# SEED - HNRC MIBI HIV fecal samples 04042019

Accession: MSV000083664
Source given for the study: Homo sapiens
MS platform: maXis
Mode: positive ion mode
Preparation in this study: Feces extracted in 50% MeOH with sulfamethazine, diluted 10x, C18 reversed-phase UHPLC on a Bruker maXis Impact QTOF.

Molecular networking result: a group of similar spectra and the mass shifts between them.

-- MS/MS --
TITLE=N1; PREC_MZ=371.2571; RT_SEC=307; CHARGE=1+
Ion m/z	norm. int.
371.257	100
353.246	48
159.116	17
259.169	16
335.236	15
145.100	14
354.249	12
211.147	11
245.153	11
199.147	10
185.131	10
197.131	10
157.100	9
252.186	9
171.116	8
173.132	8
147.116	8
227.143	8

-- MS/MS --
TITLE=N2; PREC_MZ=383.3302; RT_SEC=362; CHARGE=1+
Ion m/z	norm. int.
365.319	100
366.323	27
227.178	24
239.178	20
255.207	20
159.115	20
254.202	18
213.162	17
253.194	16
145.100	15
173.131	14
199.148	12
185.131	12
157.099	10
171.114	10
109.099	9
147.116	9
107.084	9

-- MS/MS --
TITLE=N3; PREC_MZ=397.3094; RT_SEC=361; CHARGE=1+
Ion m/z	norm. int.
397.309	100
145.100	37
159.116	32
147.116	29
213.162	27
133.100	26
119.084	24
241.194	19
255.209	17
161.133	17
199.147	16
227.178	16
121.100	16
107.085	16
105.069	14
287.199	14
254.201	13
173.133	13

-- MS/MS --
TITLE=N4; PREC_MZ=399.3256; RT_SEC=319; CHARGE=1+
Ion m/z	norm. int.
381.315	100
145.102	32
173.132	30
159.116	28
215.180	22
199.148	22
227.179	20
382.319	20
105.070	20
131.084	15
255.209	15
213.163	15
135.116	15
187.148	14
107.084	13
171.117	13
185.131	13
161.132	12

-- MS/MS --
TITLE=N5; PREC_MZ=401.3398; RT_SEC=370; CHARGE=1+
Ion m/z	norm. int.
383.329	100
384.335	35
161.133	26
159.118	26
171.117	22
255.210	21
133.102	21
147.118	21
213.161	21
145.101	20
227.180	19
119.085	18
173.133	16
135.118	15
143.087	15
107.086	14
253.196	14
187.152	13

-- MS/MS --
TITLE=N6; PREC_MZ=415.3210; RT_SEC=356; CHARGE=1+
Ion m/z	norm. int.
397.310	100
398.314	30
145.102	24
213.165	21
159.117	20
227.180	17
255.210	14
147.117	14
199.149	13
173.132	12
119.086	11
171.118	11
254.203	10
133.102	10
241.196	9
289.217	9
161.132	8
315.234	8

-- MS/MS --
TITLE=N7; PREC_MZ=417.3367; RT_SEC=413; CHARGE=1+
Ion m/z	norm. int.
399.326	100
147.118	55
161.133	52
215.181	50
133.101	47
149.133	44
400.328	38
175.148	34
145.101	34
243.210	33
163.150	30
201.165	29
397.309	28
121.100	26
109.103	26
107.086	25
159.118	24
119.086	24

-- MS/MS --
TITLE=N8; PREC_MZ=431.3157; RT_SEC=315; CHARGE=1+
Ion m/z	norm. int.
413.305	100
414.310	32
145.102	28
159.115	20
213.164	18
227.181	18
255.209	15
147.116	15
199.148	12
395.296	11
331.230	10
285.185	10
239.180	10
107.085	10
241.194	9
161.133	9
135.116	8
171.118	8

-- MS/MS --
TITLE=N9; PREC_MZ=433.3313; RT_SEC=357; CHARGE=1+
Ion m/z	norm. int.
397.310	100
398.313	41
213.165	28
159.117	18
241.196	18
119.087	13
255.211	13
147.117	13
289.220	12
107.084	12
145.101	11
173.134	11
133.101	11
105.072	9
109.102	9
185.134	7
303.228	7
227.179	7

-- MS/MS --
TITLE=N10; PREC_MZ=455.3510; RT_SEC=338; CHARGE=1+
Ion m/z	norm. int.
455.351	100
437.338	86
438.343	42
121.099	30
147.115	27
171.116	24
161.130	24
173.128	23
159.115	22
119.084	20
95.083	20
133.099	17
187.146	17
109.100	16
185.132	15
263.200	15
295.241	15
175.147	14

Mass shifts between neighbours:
N6 vs N2: delta m/z 31.991, +O2
N6 vs N5: delta m/z 13.981, +O -H2
N8 vs N6: delta m/z 15.995, +O
N6 vs N4: delta m/z 15.995, +O
N9 vs N6: delta m/z 18.010, +H2O
N7 vs N6: delta m/z 2.016, +H2
N6 vs N3: delta m/z 18.012, +H2O
N10 vs N6: delta m/z 40.030, +C3H4
N6 vs N1: delta m/z 44.064, +C3H8

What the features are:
N6: C27H46O5, seen as [M+H-2H2O]+. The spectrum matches trihydroxycholestanoic acid, C1CC(C(C)CCCC(C)C(=O)O)C2(C)C(O)CC3C(C(O)CC4CC(O)CCC43C)C12 (MSI level 2).
N2: Likely formula C27H46O3 ([M+H-2H2O]+, ion C27H43O+).
N5: The ion is C27H45O2+. Possibly formed in the source.
N8: Level 2: C27H46O6 | [M+H-2H2O]+ | CC(CCCC(CO)C(=O)O)C1CCC2C3C(O)CC4CC(O)CCC4(C)C3CC(O)C12C Isomers are not excluded.
N4: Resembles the [M+H-2H2O]+ spectrum of trihydroxycholestanoic acid (CC(CCCC(C)C1CCC2C3C(O)CC4CC(O)CCC4(C)C3CC(O)C12C)C(=O)O, m/z 415.3207); the precursor differs by -O. (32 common, 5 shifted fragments) Ion formula C27H43O2+. The formula is firmer than the structure.
N9: Main product ions: 397.310 C27H41O2+, 213.165 C16H21+, 159.117 C12H15+. C27H46O5, seen as [M+H-H2O]+. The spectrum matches trihydroxycholestanoic acid, CC(CCCC(C)C1CCC2C3C(O)CC4CC(O)CCC4(C)C3CC(O)C12C)C(=O)O (MSI level 2).
N7: Assigned ions: 399.326 C27H43O2+, 161.133 C12H17+, 147.118 C11H15+. The ion is C27H45O3+.
N3: Fragments: 159.116 C12H15+, 145.100 C11H13+. The ion is C27H41O2+. Class: Steroids and steroid derivatives.
N10: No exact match. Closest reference: a known compound, CC(CCC(=O)O)C1CCC2C3C(O)C(C)C4CC(O)CCC4(C)C3CC(O)C12C ([M+H-2H2O]+ 387.2894), shifted by +68.0626 (+C5H8). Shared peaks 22, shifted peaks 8. That gives C30H47O3+. The formula is firmer than the structure.
N1: Assigned ions: 353.246 C24H33O2+, 335.236 C24H31O+, 259.169 C17H23O2+, 211.147 C16H19+, 159.116 C12H15+, 145.100 C11H13+. The ion is C24H35O3+.
